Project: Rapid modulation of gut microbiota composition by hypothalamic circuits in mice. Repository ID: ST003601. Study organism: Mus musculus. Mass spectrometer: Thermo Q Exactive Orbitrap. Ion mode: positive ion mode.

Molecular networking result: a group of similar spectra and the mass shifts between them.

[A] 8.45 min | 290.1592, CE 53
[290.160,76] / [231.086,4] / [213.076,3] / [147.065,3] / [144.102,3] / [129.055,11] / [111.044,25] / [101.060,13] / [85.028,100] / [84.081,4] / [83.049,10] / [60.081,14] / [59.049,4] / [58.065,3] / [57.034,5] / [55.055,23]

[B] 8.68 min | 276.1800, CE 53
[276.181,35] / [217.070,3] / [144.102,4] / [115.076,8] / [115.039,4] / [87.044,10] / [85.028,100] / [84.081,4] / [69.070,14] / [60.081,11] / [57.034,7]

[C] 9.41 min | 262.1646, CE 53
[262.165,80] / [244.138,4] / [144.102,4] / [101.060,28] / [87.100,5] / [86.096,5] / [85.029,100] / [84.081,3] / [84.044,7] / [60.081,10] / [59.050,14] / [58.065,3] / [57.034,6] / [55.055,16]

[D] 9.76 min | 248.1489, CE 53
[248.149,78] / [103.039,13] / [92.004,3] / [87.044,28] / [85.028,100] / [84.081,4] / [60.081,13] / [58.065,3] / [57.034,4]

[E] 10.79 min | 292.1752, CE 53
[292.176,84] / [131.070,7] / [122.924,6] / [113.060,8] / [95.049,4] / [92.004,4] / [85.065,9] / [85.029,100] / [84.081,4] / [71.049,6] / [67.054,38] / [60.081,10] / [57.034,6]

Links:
B - C: 14.015 (+CH2)
B - D: 28.031 (+C2H4)
A - B: 13.979 (+O -H2)
E - B: 15.995 (+O)

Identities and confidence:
B: Fragments are those of a acylcarnitine. Mass fits CAR 6:0;O, C13H25NO5, as [M+H]+.
C: acylcarnitine; CAR 5:0;O; C12H23NO5; [M+H]+.
D: [M+H]+ of CAR 4:0;O, C11H21NO5 (rule-based lipid annotation). Only the carbons, unsaturation and extra oxygens of the chain are known.
A: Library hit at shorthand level: CAR 6:1;O2 | C13H23NO6 | [M+H]+. Belongs to acylcarnitine.
E: Level 3: CAR 6:0;O2 | C13H25NO6 | [M+H]+.
